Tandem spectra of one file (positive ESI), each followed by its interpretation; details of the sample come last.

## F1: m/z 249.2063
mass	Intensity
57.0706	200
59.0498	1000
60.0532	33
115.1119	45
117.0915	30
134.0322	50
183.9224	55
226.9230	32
Likely formula C13H28O4 ([M+H]+, ion C13H29O4+). Class: Organooxygen compounds. (p = 0.97). RT 2.7 min.
Ranked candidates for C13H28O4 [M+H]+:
Tri(propylene glycol) butyl ether, CCCCOCC(C)OCC(C)OCC(C)O: 11%
2-[2-(2-butoxypropoxy)propoxy]propan-1-ol, CCCCOC(C)COC(C)COC(C)CO: 4%
3-[3-(3-butoxypropoxy)propoxy]propan-1-ol, CCCCOCCCOCCCOCCCO: 3%
none of these: 82%

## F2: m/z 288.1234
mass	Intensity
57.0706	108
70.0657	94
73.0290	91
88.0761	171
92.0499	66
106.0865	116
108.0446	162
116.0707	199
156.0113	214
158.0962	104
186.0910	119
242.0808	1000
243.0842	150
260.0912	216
Likely formula C16H17NO4 ([M+H]+, ion C16H18NO4+). (p = 0.93). RT 2.8 min.

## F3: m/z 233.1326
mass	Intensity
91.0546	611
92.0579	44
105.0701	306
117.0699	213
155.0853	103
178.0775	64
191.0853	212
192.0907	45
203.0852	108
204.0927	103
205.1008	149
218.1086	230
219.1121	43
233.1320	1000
The ion is C18H17+. (p = 1.00). RT 2.6 min.

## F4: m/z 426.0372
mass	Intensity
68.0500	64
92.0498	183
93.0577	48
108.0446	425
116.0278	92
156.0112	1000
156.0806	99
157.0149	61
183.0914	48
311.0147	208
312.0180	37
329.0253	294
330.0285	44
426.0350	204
Likely formula C15H15N5O4S3 ([M+H]+, ion C15H16N5O4S3+). (p = 0.98). RT 2.5 min.
Ranked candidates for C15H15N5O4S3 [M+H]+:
Cc1nnc(NS(=O)(=O)c2ccc(NS(=O)(=O)c3ccc(N)cc3)cc2)s1 (in silico): 22%
none of these: 78%

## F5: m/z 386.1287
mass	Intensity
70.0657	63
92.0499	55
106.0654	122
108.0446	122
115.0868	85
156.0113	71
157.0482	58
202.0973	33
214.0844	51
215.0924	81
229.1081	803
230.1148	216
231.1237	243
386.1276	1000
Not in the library, but it fragments like Sulfapyrazole (Cc1cc(NS(=O)(=O)c2ccc(N)cc2)n(-c2ccccc2)n1) offset by +57.0215 = +C2H3NO. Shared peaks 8, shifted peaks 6. Ion C18H20N5O3S+, neutral C18H19N5O3S. The formula is firmer than the structure. RT 2.8 min.

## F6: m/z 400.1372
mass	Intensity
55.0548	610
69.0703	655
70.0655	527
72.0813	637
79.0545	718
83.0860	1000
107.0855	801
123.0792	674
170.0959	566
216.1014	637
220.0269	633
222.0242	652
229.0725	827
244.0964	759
The ion is C19H23NNaO7+. Another ion of the same compound would help confirm this. (p = 0.97). RT 2.6 min.

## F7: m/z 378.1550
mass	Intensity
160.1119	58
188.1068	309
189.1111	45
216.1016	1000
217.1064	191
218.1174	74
The ion is C19H24NO7+. (p = 0.98). RT 2.6 min.

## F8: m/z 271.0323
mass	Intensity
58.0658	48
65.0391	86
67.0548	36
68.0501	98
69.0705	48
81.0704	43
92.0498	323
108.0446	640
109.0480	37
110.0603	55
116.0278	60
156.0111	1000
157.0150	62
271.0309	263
Neutral formula C9H10N4O2S2 ([M+H]+); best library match sulfamethizole, SMILES Cc1nnc(NS(=O)(=O)c2ccc(N)cc2)s1. A positional isomer or stereoisomer could give the same spectrum. RT 2.7 min.

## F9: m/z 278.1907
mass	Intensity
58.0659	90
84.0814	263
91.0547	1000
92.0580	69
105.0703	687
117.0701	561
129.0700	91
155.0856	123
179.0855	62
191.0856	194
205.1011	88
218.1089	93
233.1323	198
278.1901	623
Level 2: Amitriptyline | C20H23N | [M+H]+ | CN(C)CCC=C1c2ccccc2CCc2ccccc21. RT 2.6 min.

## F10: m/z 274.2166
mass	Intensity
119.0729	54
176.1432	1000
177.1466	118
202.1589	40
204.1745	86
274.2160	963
Likely formula C18H27NO ([M+H]+, ion C18H28NO+). (p = 0.71). RT 2.5 min.

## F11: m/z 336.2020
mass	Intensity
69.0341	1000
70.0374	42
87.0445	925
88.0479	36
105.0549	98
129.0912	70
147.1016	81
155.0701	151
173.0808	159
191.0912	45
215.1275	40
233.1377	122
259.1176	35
Likely formula C15H26O7 ([M+NH4]+, ion C15H30NO7+). (p = 0.91). RT 2.7 min.
Ranked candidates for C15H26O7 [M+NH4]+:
CC(O)CC(=O)OC(C)CC(=O)OC(C)CC(=O)OC(C)C (in silico): 12%
none of these: 88%

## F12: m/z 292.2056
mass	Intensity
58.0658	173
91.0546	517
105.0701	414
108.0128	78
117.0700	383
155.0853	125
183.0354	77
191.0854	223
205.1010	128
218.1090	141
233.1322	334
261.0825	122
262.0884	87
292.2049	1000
Likely formula C21H25N ([M+H]+, ion C21H26N+). (p = 0.94). RT 2.6 min.
Ranked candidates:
CCN(C)CCC=C1c2ccccc2CCc2ccccc21 as [M+H]+: 44%
CC(C)NCCC=C1c2ccccc2CCc2ccccc21 as [M+H]+: 17%
C[N+](C)(C)CCC=C1c2ccccc2CCc2ccccc21 as [M]+: 6%
none of these: 33%

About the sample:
Mass spectrometer: Q Exactive Plus
Preparation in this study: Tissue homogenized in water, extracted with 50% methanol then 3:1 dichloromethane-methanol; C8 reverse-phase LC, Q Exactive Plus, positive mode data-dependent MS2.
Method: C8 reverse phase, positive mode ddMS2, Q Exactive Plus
Run type: standard
Project: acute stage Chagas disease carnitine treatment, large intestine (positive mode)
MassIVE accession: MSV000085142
